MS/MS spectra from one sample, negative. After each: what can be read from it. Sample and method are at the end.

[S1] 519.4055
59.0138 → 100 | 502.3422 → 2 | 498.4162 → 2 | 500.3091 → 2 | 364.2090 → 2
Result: Ion formula C32H55O5-; adduct and structure open. Energy setting: 27.5.
Annotated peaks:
- 59.0138: C2H3O2-

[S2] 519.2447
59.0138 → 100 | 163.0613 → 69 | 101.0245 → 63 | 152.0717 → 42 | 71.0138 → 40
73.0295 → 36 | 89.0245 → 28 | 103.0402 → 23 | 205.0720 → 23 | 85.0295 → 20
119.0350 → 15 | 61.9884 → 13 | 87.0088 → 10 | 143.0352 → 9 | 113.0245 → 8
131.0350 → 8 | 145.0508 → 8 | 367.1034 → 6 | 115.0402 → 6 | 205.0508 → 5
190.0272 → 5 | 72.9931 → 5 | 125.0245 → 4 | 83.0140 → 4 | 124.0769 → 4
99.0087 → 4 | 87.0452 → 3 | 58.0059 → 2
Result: Ion formula C24H39O12-; adduct and structure open. Energy setting: 27.5.
Annotated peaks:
- 59.0138: C2H3O2-
- 71.0138: C3H3O2-
- 72.9931: C2HO3-
- 73.0295: C3H5O2-
- 83.0140: C4H3O2-
- 85.0295: C4H5O2-
- 87.0088: C3H3O3-
- 89.0245: C3H5O3-
- 101.0245: C4H5O3-
- 103.0402: C4H7O3-
- 113.0245: C5H5O3-
- 115.0402: C5H7O3-
- 119.0350: C4H7O4-
- 125.0245: C6H5O3-
- 131.0350: C5H7O4-
- 143.0352: C6H7O4-
- 145.0508: C6H9O4-
- 163.0613: C6H11O5-
- 205.0508: C11H9O4-
- 205.0720: C8H13O6-

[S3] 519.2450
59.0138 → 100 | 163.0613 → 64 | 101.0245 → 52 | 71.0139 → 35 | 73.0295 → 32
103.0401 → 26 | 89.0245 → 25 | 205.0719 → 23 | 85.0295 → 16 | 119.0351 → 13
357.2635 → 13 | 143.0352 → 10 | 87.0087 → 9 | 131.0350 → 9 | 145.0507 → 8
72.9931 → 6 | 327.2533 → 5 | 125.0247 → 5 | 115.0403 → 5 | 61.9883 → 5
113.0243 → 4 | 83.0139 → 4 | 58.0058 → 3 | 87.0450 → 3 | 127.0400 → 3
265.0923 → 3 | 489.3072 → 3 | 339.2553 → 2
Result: Ion formula C24H39O12-; adduct and structure open. Energy setting: 27.5.
Annotated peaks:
- 59.0138: C2H3O2-
- 71.0139: C3H3O2-
- 72.9931: C2HO3-
- 73.0295: C3H5O2-
- 85.0295: C4H5O2-
- 87.0087: C3H3O3-
- 89.0245: C3H5O3-
- 101.0245: C4H5O3-
- 103.0401: C4H7O3-
- 113.0243: C5H5O3-
- 115.0403: C5H7O3-
- 119.0351: C4H7O4-
- 125.0247: C6H5O3-
- 131.0350: C5H7O4-
- 143.0352: C6H7O4-
- 145.0507: C6H9O4-
- 163.0613: C6H11O5-
- 205.0719: C8H13O6-

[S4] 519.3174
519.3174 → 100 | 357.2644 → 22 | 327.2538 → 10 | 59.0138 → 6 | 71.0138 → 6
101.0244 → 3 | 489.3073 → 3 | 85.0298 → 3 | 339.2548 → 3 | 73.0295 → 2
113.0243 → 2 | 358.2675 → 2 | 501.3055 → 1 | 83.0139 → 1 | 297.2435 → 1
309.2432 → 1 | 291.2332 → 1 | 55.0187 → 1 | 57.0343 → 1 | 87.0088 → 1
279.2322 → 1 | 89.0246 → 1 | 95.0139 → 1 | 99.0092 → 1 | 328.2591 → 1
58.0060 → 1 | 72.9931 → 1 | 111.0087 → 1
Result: C26H47O10-; most likely C26H48O10 as [M-H]-. No structure assigned. Energy setting: 27.5.
Annotated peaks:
- 55.0187: C3H3O-
- 59.0138: C2H3O2-
- 71.0138: C3H3O2-
- 73.0295: C3H5O2-
- 83.0139: C4H3O2-
- 85.0298: C4H5O2-
- 101.0244: C4H5O3-
- 113.0243: C5H5O3-
- 291.2332: C19H31O2-
- 297.2435: C18H33O3-
- 309.2432: C19H33O3-
- 327.2538: C19H35O4-
- 339.2548: C20H35O4-
- 357.2644: C20H37O5-
- 489.3073: C25H45O9-
- 519.3174: precursor

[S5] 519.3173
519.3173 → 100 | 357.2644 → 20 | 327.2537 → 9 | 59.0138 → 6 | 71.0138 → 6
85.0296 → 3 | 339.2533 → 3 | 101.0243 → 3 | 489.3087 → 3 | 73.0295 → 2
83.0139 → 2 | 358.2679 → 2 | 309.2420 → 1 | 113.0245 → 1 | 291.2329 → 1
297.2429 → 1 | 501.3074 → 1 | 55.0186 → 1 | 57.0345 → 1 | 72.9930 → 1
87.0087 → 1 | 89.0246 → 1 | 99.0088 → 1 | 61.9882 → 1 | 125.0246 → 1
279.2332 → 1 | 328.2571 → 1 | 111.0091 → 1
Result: Ion formula C26H47O10-; adduct and structure open. Energy setting: 27.5.
Annotated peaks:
- 55.0186: C3H3O-
- 57.0345: C3H5O-
- 59.0138: C2H3O2-
- 71.0138: C3H3O2-
- 72.9930: C2HO3-
- 73.0295: C3H5O2-
- 83.0139: C4H3O2-
- 85.0296: C4H5O2-
- 87.0087: C3H3O3-
- 89.0246: C3H5O3-
- 99.0088: C4H3O3-
- 101.0243: C4H5O3-
- 113.0245: C5H5O3-
- 291.2329: C19H31O2-
- 327.2537: C19H35O4-
- 357.2644: C20H37O5-
- 489.3087: C25H45O9-
- 501.3074: C26H45O9-
- 519.3173: precursor

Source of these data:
Organism listed for the study: Tamarindus indica
MS platform: Q Exactive
Data set: Reference metabolome of Tamarindus indica, several tissues, redundant spectra removed
